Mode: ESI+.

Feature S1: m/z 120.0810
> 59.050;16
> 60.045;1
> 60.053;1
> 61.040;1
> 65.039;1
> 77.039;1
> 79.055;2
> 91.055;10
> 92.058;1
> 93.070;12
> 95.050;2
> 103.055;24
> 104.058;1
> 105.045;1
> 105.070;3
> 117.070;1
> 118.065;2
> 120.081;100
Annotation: The ion is C8H10N+. tR 1.9 min.
Fragment ions: m/z 79.055 C6H7+; m/z 91.055 C7H7+; m/z 93.070 C7H9+; m/z 103.055 C8H7+; m/z 120.081 C8H10N+ precursor

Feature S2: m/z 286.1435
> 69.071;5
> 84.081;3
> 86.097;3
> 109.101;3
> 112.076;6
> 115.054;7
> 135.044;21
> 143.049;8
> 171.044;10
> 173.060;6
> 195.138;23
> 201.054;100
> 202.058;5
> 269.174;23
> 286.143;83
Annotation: The ion is C17H20NO3+. Class: Benzodioxoles. tR 2.2 min.
Fragment ions: m/z 69.071 C5H9+; m/z 112.076 C6H10NO+; m/z 115.054 C9H7+; m/z 135.044 C8H7O2+; m/z 143.049 C10H7O+; m/z 171.044 C11H7O2+; m/z 173.060 C11H9O2+; m/z 201.054 C12H9O3+; m/z 286.143 C17H20NO3+ precursor

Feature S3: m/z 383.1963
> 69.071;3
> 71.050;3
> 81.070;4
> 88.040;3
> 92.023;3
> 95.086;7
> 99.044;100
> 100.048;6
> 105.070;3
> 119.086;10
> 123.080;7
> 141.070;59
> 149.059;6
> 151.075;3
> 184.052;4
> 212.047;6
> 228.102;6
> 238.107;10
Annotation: The ion is C22H27N2O4+. tR 2.3 min.
Fragment ions: m/z 95.086 C7H11+; m/z 99.044 C5H7O2+; m/z 119.086 C9H11+; m/z 123.080 C8H11O+; m/z 141.070 C11H9+; m/z 149.059 C9H9O2+; m/z 228.102 C14H14NO2+; m/z 238.107 C12H16NO4+

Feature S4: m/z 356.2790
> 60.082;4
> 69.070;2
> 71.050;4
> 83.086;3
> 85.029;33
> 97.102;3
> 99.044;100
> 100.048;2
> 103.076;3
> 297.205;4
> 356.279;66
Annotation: The ion is C20H38NO4+. Class: Fatty Acyls. tR 2.2 min.
Fragment ions: m/z 60.082 C3H10N+; m/z 85.029 C4H5O2+; m/z 99.044 C5H7O2+; m/z 356.279 C20H38NO4+ precursor

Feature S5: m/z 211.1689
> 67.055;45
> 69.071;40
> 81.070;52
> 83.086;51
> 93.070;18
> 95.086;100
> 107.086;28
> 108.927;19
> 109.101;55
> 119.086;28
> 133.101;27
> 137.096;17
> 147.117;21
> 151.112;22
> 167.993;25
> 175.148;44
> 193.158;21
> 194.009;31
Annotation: The ion is C13H23O2+. tR 2.0 min.
Fragment ions: m/z 67.055 C5H7+; m/z 69.071 C5H9+; m/z 81.070 C6H9+; m/z 83.086 C6H11+; m/z 93.070 C7H9+; m/z 95.086 C7H11+; m/z 107.086 C8H11+; m/z 109.101 C8H13+; m/z 133.101 C10H13+; m/z 137.096 C9H13O+; m/z 147.117 C11H15+; m/z 151.112 C10H15O+

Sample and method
Species: Homo sapiens
Acquired on: Q-Exactive MS
Study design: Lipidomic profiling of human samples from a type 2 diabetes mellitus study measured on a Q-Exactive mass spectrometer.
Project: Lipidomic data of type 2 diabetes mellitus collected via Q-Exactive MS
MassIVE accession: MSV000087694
